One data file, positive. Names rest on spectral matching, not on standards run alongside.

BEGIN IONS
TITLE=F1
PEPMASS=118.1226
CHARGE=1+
58.0653 18 C3H8N+ loss of C3H8O
59.0732 13
72.0808 137 C4H10N+ loss of C2H6O
74.0964 39 C4H12N+ loss of C2H4O
90.0913 13 C4H12NO+ loss of C2H4
100.0758 9
100.1121 310 C6H14N+ loss of H2O
101.1153 13
118.1226 999 C6H16NO+ (precursor)
END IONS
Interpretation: Composition C6H16NO+; not identified further. Confidence 1.00. RT 27 s.

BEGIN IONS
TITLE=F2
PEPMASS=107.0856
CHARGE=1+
53.0389 27
60.0447 20
65.0388 61 C5H5+ loss of C3H6
67.0544 53 C5H7+ loss of C3H4
79.0543 725 C6H7+ loss of C2H4
80.0496 53
80.0576 32
88.0756 16
91.0542 777 C7H7+ loss of CH4
92.0571 30
95.0492 62
105.0449 16
105.0699 335
107.0855 999 C8H11+ (precursor)
END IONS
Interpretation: Composition C8H11+; not identified further. Possibly formed in the source. Confidence 1.00. RT 45 s.

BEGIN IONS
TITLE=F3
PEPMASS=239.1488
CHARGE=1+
89.0597 999 C4H9O2+ loss of C6H14O4
90.0630 22
107.0703 27
133.0859 439 C6H13O3+ loss of C4H10O3
151.0964 39
177.1121 54 C8H17O4+ loss of C2H6O2
195.1228 30
239.1487 133 C10H23O6+ (precursor)
END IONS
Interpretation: Composition C10H23O6+; not identified further. Possibly formed in the source. Confidence 1.00. RT 49 s.

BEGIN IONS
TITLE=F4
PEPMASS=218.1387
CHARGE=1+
72.0808 999
87.0441 888 C4H7O2+ loss of C6H13NO2
99.0441 213 C5H7O2+ loss of C5H13NO2
101.0598 189 C5H9O2+ loss of C5H11NO2
111.0440 188 C6H7O2+ loss of C4H13NO2
113.0597 117 C6H9O2+ loss of C4H11NO2
129.0546 152 C6H9O3+ loss of C4H11NO
137.0598 138 C8H9O2+ loss of C2H11NO2
154.0856 158 C8H12NO2+ loss of C2H8O2
155.0703 245 C8H11O3+ loss of C2H9NO
158.1175 274 C8H16NO2+ loss of C2H4O2
165.0910 123 C10H13O2+ loss of 2 H2O + NH3
172.0967 261 C8H14NO3+ loss of C2H6O
172.1331 162 C9H18NO2+ loss of CH2O2
176.9719 127
183.0655 196
183.1016 397 C10H15O3+ loss of H2O + NH3
190.9530 120
200.0913 234
200.1279 123 C10H18NO3+ loss of H2O
201.0759 255
218.1390 579 C10H20NO4+ (precursor)
END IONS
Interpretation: Composition C10H20NO4+; not identified further. Confidence 1.00. RT 46 s.

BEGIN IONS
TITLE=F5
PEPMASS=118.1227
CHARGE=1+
58.0653 30 C3H8N+ loss of C3H8O
59.0732 31
72.0808 155 C4H10N+ loss of C2H6O
74.0964 39 C4H12N+ loss of C2H4O
90.0914 7
91.0542 15
100.1121 314 C6H14N+ loss of H2O
101.1154 12
118.1225 999 C6H16NO+ (precursor)
END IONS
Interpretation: Composition C6H16NO+; not identified further. Confidence 1.00. RT 38 s.

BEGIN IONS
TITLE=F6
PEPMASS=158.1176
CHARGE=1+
67.0543 54 C5H7+ loss of C3H9NO2
70.0652 62 C4H8N+ loss of C4H8O2
71.0492 216 C4H7O+ loss of C4H9NO
76.0393 141 C2H6NO2+ loss of C6H10
81.0699 100 C6H9+ loss of C2H7NO2
83.0855 91 C6H11+ loss of C2H5NO2
95.0491 112 C6H7O+ loss of C2H9NO
95.0855 116 C7H11+ loss of CH5NO2
97.0648 999 C6H9O+ loss of C2H7NO
98.0600 92 C5H8NO+ loss of C3H8O
99.0440 105 C5H7O2+ loss of C3H9N
111.0804 56 C7H11O+ loss of CH5NO
112.0757 127 C6H10NO+ loss of C2H6O
113.0596 505 C6H9O2+ loss of C2H7N
123.0440 135
123.0803 89 C8H11O+ loss of H2O + NH3
125.0025 135
139.0753 58
140.0701 74
141.0546 142
141.0909 611 C8H13O2+ loss of NH3
158.1173 124 C8H16NO2+ (precursor)
END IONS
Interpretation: Composition C8H16NO2+; not identified further. Confidence 1.00. RT 37 s.

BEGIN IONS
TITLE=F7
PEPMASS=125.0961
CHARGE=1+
55.0182 96 C3H3O+ loss of C5H10
55.0546 169 C4H7+ loss of C4H6O
67.0544 41 C5H7+ loss of C3H6O
69.0336 190 C4H5O+ loss of C4H8
69.0700 137 C5H9+ loss of C3H4O
79.0542 368 C6H7+ loss of C2H6O
80.0495 54
81.0336 52 C5H5O+ loss of C3H8
81.0699 221 C6H9+ loss of C2H4O
83.0491 495 C5H7O+ loss of C3H6
83.0855 60 C6H11+ loss of C2H2O
84.0444 53
84.9597 84
97.0285 95
97.0648 446 C6H9O+ loss of C2H4
97.1011 46 C7H13+ loss of CO
98.0600 63
105.0699 41
107.0491 68
107.0855 670 C8H11+ loss of H2O
108.0443 97
125.0961 999 C8H13O+ (precursor)
END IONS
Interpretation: Composition C8H13O+; not identified further. Confidence 1.00. RT 42 s.

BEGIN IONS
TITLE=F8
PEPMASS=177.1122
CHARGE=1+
81.0699 64 C6H9+ loss of C2H8O4
89.0597 30
95.0855 59 C7H11+ loss of CH6O4
97.0648 837 C6H9O+ loss of C2H8O3
98.0681 40
99.0805 30
113.0597 25
123.0804 96 C8H11O+ loss of 3 H2O
128.9507 20
141.0550 23
141.0910 999 C8H13O2+ loss of 2 H2O
142.0944 64
146.9613 29
159.0650 34
END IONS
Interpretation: Composition C8H17O4+; not identified further. Confidence 1.00. RT 42 s.

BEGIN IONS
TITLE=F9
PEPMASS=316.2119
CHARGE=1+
81.0699 18
84.0808 27 C5H10N+
85.0647 31 C5H9O+
87.0441 149 C4H7O2+
99.0441 25 C5H7O2+
100.1121 17
102.0913 155 C5H12NO+
115.0388 29 C5H7O3+
123.1168 55 C9H15+ loss of C7H15NO5
149.0596 46 C9H9O2+ loss of C7H21NO3
150.0631 35
159.0651 106 C7H11O4+ loss of C9H19NO
175.0965 34 C8H15O4+ loss of C8H15NO
176.0916 155 C7H14NO4+ loss of C9H16O
216.1230 578 C10H18NO4+ loss of C6H12O
217.1262 42
219.1016 17
227.1751 31
255.0806 31
273.0917 18
281.1021 18
316.2115 999 C16H30NO5+ (precursor)
END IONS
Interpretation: C16H30NO5+; most likely C16H29NO5 as [M+H]+. No structure assigned. Confidence 0.97. RT 40 s.
Candidates for C16H29NO5 [M+H]+, with the chance of each: COC(=O)CCC(=O)OCCN1C(C)(C)CC(O)CC1(C)C: 49%; C=C(CC(=O)OC)OOCCN1C(C)(C)CC(O)CC1(C)C: 6%; COC(=O)CCC(=O)OCCN1C(C)(C)CCC(O)C1(C)C: 3%; other: 42%

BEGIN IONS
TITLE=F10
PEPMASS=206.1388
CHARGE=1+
58.0654 98 C3H8N+ loss of C6H12O4
59.0494 20 C3H7O+ loss of C6H13NO3
69.0699 35 C5H9+ loss of C4H11NO4
74.0236 93 C2H4NO2+ loss of C7H16O2
76.0757 986 C3H10NO+ loss of C6H10O3
84.0443 21 C4H6NO+ loss of C5H14O3
85.0647 41 C5H9O+ loss of C4H11NO3
95.0491 32 C6H7O+ loss of C3H13NO3
102.0549 246 C4H8NO2+ (piece *C(=O)NCCCO)
103.0753 61 C5H11O2+ (piece *C(O)C(C)(C)CO)
120.0807 24
170.1174 177 C9H16NO2+ loss of 2 H2O
171.0651 22
188.0710 25
188.1280 361 C9H18NO3+ loss of H2O
189.0750 20
189.1313 23
206.1383 999 C9H20NO4+ (precursor)
END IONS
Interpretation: Neutral formula C9H19NO4 ([M+H]+); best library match Dexpanthenol, SMILES CC(C)(CO)C(O)C(=O)NCCCO. RT 33 s.

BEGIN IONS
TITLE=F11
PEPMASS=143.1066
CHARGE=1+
55.0546 131 C4H7+ loss of C4H8O2
57.0702 98 C4H9+ loss of C4H6O2
67.0543 44 C5H7+ loss of C3H8O2
69.0336 85 C4H5O+ loss of C4H10O
69.0699 33
71.0492 999 C4H7O+ loss of C4H8O
72.0526 40
73.0648 142 C4H9O+ loss of C4H6O
79.0542 34
81.0699 56 C6H9+ loss of C2H6O2
83.0491 99 C5H7O+ loss of C3H8O
83.0855 133 C6H11+ loss of C2H4O2
85.0648 548 C5H9O+ loss of C3H6O
97.0648 38
97.1012 280 C7H13+ loss of CH2O2
107.0855 571 C8H11+ loss of 2 H2O
108.0888 44
120.0236 28
125.0232 28
125.0960 510 C8H13O+ loss of H2O
126.0993 35
143.1066 257 C8H15O2+ (precursor)
END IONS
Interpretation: C8H15O2+; most likely C8H14O2 as [M+H]+. No structure assigned. Confidence 0.89. RT 48 s.

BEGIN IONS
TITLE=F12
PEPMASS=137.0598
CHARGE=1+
55.0181 31
67.0544 69 C5H7+ loss of C3H2O2
68.9972 19
79.0543 112 C6H7+ loss of C2H2O2
81.0335 37 C5H5O+ loss of C3H4O
81.0699 482 C6H9+ loss of C2O2
91.0542 311 C7H7+ loss of CH2O2
92.0574 32
93.0699 85 C7H9+ loss of CO2
94.0651 21
95.0491 94 C6H7O+ loss of C2H2O
95.0855 45
109.0648 879 C7H9O+ loss of CO
109.1012 25
110.0601 140
110.0683 50
114.9709 20
119.0491 147 C8H7O+ loss of H2O
120.0446 39
121.0285 26
122.0361 53
137.0597 999 C8H9O2+ (precursor)
END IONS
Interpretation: Composition C8H9O2+; not identified further. Confidence 1.00. RT 42 s.

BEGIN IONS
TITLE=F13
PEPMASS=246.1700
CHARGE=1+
72.0808 50 C4H10N+ loss of C8H14O4
95.0855 42 C7H11+ loss of C5H13NO4
99.0441 39 C5H7O2+ loss of C7H17NO2
100.0756 50 C5H10NO+ loss of C7H14O3
100.1120 530 C6H14N+ loss of C6H10O4
101.0598 49 C5H9O2+ loss of C7H15NO2
111.0440 72 C6H7O2+ loss of C6H17NO2
114.0913 52 C6H12NO+ loss of C6H12O3
118.1226 92 C6H16NO+ loss of C6H8O3
129.0546 49 C6H9O3+ loss of C6H15NO
151.0752 38 C9H11O2+ loss of C3H13NO2
155.0702 58
159.0439 328
165.0910 31 C10H13O2+ loss of C2H11NO2
173.0808 475 C8H13O4+ loss of C4H11N
187.0965 35 C9H15O4+ loss of C3H9N
193.0856 33
211.0961 43
228.1217 36
228.1591 75 C12H22NO3+ loss of H2O
229.1040 31
246.1698 999 C12H24NO4+ (precursor)
END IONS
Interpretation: Composition C12H24NO4+; not identified further. Confidence 0.97. RT 46 s.

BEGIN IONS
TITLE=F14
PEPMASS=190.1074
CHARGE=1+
81.0699 72 C6H9+ loss of C2H7NO4
97.0648 32
101.0598 152 C5H9O2+ loss of C3H7NO2
109.0648 117 C7H9O+ loss of CH7NO3
111.0441 99 C6H7O2+ loss of C2H9NO2
121.9661 100
125.0597 55 C7H9O2+ loss of CH7NO2
127.0753 160 C7H11O2+ loss of CH5NO2
130.0653 45
137.0597 750 C8H9O2+ loss of 2 H2O + NH3
138.0630 32
139.9821 40
144.1383 135
145.1011 35
146.0599 43
149.0234 35
153.0545 40
155.0702 315 C8H11O3+ loss of H2O + NH3
162.0549 243
167.9770 83
173.0809 999 C8H13O4+ loss of NH3
174.0842 45
END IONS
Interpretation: Composition C8H16NO4+; not identified further. Confidence 0.99. RT 46 s.

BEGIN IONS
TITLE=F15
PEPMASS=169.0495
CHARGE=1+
81.0699 287 C6H9+ loss of C2O4
95.0491 200 C6H7O+ loss of C2H2O3
95.0854 242
97.0648 103 C6H9O+ loss of C2O3
105.0699 116
107.0855 109
109.0284 355 C6H5O2+ loss of C2H4O2
109.0648 417
111.0440 229 C6H7O2+ loss of C2H2O2
112.9997 682
123.0440 297 C7H7O2+ loss of CH2O2
123.0804 448
123.1167 133
124.0393 116
125.0596 333 C7H9O2+ loss of CO2
141.0545 999 C7H9O3+ loss of CO
141.0909 288
144.9974 138
146.9613 116
151.0391 188 C8H7O3+ loss of H2O
151.0754 337
169.0492 938 C8H9O4+ (precursor)
END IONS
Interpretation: C8H9O4+; most likely C8H8O4 as [M+H]+. No structure assigned. Confidence 0.93. RT 34 s.
Candidates for C8H8O4 [M+H]+, with the chance of each: 2,6-Dimethoxyquinone, COC1=CC(=O)C=C(OC)C1=O: 18%; 2,5-Dimethoxy-1,4-benzoquinone, COC1=CC(=O)C(OC)=CC1=O: 14%; 4,5-dimethoxycyclohexa-3,5-diene-1,2-dione, COC1=CC(=O)C(=O)C=C1OC: 5%; 3,5-dimethoxycyclohexa-3,5-diene-1,2-dione, COC1=CC(=O)C(=O)C(OC)=C1: 4%; other: 59%

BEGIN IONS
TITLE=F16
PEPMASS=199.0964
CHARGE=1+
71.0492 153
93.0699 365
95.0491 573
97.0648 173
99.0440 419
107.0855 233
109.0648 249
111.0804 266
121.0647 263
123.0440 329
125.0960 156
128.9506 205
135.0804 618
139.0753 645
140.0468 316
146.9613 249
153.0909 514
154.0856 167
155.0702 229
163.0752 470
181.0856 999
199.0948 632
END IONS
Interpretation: Not annotated. RT 39 s.

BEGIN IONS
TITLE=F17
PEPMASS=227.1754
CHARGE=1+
69.0699 20 C5H9+ loss of C7H14N2O2
79.0541 10 C6H7+ loss of C6H16N2O2
93.0698 8
96.0807 125 C6H10N+ loss of C6H13NO2
97.0647 10 C6H9O+ loss of C6H14N2O
99.0439 8 C5H7O2+ loss of C7H16N2
109.1011 7
113.1072 25 C6H13N2+ loss of C6H10O2
114.0912 106 C6H12NO+ loss of C6H11NO
115.0754 8 C6H11O2+ loss of C6H12N2
121.0646 9 C8H9O+ loss of C4H14N2O
149.0595 10
149.0961 7
163.0751 14
167.0701 34
177.0545 11
181.0855 12
191.0699 9
209.0793 17
209.1648 204 C12H21N2O+ loss of H2O
210.1681 15
227.1752 999 C12H23N2O2+ (precursor)
END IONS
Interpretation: Composition C12H23N2O2+; not identified further. Confidence 0.96. RT 40 s.

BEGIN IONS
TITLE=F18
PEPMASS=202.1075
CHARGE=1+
72.0808 89
86.0600 152
86.0964 131
95.0491 101 C6H7O+ loss of C3H9NO3
99.0440 248 C5H7O2+ loss of C4H9NO2
101.0597 144 C5H9O2+ loss of C4H7NO2
111.0440 163 C6H7O2+ loss of C3H9NO2
125.0597 101 C7H9O2+ loss of C2H7NO2
129.0546 139 C6H9O3+ loss of C3H7NO
137.0599 93 C8H9O2+ loss of CH7NO2
139.0753 120 C8H11O2+ loss of CH5NO2
141.0547 98 C7H9O3+ loss of C2H7NO
155.0702 158 C8H11O3+ loss of CH5NO
156.0646 125 C7H10NO3+ loss of C2H6O
156.1018 240 C8H14NO2+ loss of CH2O2
156.1382 146
167.0699 93 C9H11O3+ loss of H2O + NH3
171.0628 133
184.0967 454 C9H14NO3+ loss of H2O
184.1328 163
185.0806 114 C9H13O4+ loss of NH3
202.1069 999 C9H16NO4+ (precursor)
END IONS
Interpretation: Composition C9H16NO4+; not identified further. Confidence 0.97. RT 30 s.

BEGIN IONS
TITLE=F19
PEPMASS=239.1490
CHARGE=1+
89.0597 999 C4H9O2+ loss of C6H14O4
107.0703 28
133.0859 436 C6H13O3+ loss of C4H10O3
151.0964 43 C6H15O4+ loss of C4H8O2
177.1121 51 C8H17O4+ loss of C2H6O2
195.1229 59 C8H19O5+ loss of C2H4O
239.1487 127 C10H23O6+ (precursor)
END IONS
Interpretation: Composition C10H23O6+; not identified further. Possibly formed in the source. Confidence 1.00. RT 38 s.

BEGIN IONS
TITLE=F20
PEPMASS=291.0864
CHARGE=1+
123.0440 501 C7H7O2+ loss of C8H8O4
124.0472 20
139.0389 999 C7H7O3+ loss of C8H8O3
140.0423 43
147.0440 155 C9H7O2+ loss of C6H8O4
151.0389 31 C8H7O3+ loss of C7H8O3
161.0596 36 C10H9O2+ loss of C5H6O4
165.0546 202 C9H9O3+ loss of C6H6O3
169.0495 22 C8H9O4+ loss of C7H6O2
179.0702 30 C10H11O3+ loss of C5H4O3
207.0651 104 C11H11O4+ loss of C4H4O2
259.1152 88
272.1494 53
291.0864 106 C15H15O6+ (precursor)
END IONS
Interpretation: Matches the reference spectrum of epicatechin. Formula C15H14O6, ion [M+H]+, structure Oc1cc(O)c2c(c1)OC(c1ccc(O)c(O)c1)C(O)C2. Could also be 3`,4,4`,5,7-Pentahydroxyflavan (Oc1cc(O)c2c(c1)OC(c1ccc(O)c(O)c1)CC2O). RT 39 s.

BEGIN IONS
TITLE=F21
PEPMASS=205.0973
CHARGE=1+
60.0457 41
76.0767 150
81.0709 44
99.0441 39
102.0550 43 C4H8NO2+ loss of C7H5N
109.0648 39
123.0803 43 C8H11O+ loss of C3H2N2O
124.0393 72 C6H6NO2+ loss of C5H7N
141.0909 103
144.0809 70 C10H10N+ loss of CH3NO2
146.0600 423 C9H8NO+ loss of C2H5NO
151.0753 65 C9H11O2+ loss of C2H2N2
159.0916 56 C10H11N2+ loss of CH2O2
159.1164 50
168.1019 61
169.0859 115
178.0496 39
186.1126 74
187.0954 49
188.0706 999 C11H10NO2+ loss of NH3
188.1275 61
189.0743 73
END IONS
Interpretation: C11H13N2O2+; most likely C11H12N2O2 as [M+H]+. No structure assigned. Confidence 0.94. RT 44 s.
Candidates for C11H12N2O2 [M+H]+, with the chance of each: 2-(1H-indol-3-ylmethylamino)acetic acid, O=C(O)CNCc1c[nH]c2ccccc12: 14%; Tryptophan, NC(Cc1c[nH]c2ccccc12)C(=O)O: 8%; other: 78%

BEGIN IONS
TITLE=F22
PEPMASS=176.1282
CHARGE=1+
71.0492 35
87.0440 999 C4H7O2+ loss of C4H11NO
88.0473 40
89.0596 42 C4H9O2+ loss of C4H9NO
97.0648 381 C6H9O+ loss of C2H9NO2
99.0441 37
104.0705 35
113.0596 124 C6H9O2+ loss of C2H9NO
116.0707 36
123.0441 52
123.0803 40 C8H11O+ loss of 2 H2O + NH3
125.0025 51
130.0862 46
130.1226 62
139.0753 37
140.0701 51
141.0547 81
141.0909 405 C8H13O2+ loss of H2O + NH3
158.0807 80
159.0652 162
159.0771 40
176.1277 253 C8H18NO3+ (precursor)
END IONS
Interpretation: C8H18NO3+; most likely C8H14O3 as [M+NH4]+. No structure assigned. Confidence 0.97. RT 28 s.

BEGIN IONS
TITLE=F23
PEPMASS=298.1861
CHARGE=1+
72.0809 93
81.0700 78 C6H9+
87.0441 513 C4H7O2+
89.0597 682 C4H9O2+
99.0441 152 C5H7O2+ loss of C7H21NO5
100.1120 117
103.0390 999 C4H7O3+ loss of C8H21NO4
121.0858 132 C5H13O3+ loss of C7H15NO4
131.0703 274 C6H11O3+ loss of C6H17NO4
133.0860 422 C6H13O3+ loss of C6H15NO4
147.0653 111 C6H11O4+ loss of C6H17NO3
175.0966 89
207.1226 288 C9H19O5+ loss of C3H9NO2
235.0601 125
235.1173 252 C10H19O6+ loss of C2H9NO
253.1281 832 C10H21O7+ loss of C2H7N
262.1082 87
279.0959 82
280.0838 83
280.1186 280
280.1541 96
281.1037 74
END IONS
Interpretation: C12H28NO7+; most likely C12H24O7 as [M+NH4]+. No structure assigned. Confidence 0.90. RT 39 s.

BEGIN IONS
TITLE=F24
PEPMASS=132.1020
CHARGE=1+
58.0654 26
60.0446 54 C2H6NO+ loss of C4H8O
69.0336 39
69.0700 54 C5H9+ loss of CH5NO2
71.0492 68 C4H7O+ loss of C2H7NO
72.0444 26
72.0809 32
85.0477 25
86.0600 67 C4H8NO+ loss of C2H6O
86.0964 999 C5H12N+ loss of CH2O2
87.0441 63 C4H7O2+ loss of C2H7N
87.0997 45
89.0597 25
91.0543 27
97.0284 35
99.0033 28
105.0699 122
114.0552 39
114.0913 189 C6H12NO+ loss of H2O
118.0465 24
122.0193 74
132.1019 293 C6H14NO2+ (precursor)
END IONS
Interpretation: C6H14NO2+; most likely C6H13NO2 as [M+H]+. No structure assigned. Confidence 0.94. RT 43 s.
Candidates for C6H13NO2 [M+H]+, with the chance of each: Leucine, CC(C)CC(N)C(=O)O: 15%; Isoleucine, CCC(C)C(N)C(=O)O: 4%; Norleucine, CCCCC(N)C(=O)O: 4%; other: 77%

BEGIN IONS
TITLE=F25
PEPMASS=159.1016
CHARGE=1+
67.0543 46 C5H7+ loss of C3H8O3
71.0492 221 C4H7O+ loss of C4H8O2
76.0393 48
79.0542 44 C6H7+ loss of C2H8O3
81.0699 90 C6H9+ loss of C2H6O3
95.0491 102 C6H7O+ loss of C2H8O2
95.0855 121 C7H11+ loss of CH2O2 + H2O
97.0648 999 C6H9O+ loss of C2H6O2
98.0681 52
99.0440 85 C5H7O2+ loss of C3H8O
112.0757 43
113.0597 465 C6H9O2+ loss of C2H6O
113.9636 65
114.0913 97
123.0440 118
123.0803 97 C8H11O+ loss of 2 H2O
125.0597 108 C7H9O2+ loss of CH6O
131.9742 41
141.0546 131
141.0909 631 C8H13O2+ loss of H2O
142.0856 141
143.0702 56 C7H11O3+ loss of CH4
END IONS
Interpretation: Composition C8H15O3+; not identified further. Confidence 1.00. RT 37 s.

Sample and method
Source given for the study: built environment
Acquired on: Q Exactive
Setting: teaching building
Material: wood surface swab
Method: C18 positive ESI Q Exactive Plus
Extract: 50% ethanol
Surface location: Male Statue
Dataset: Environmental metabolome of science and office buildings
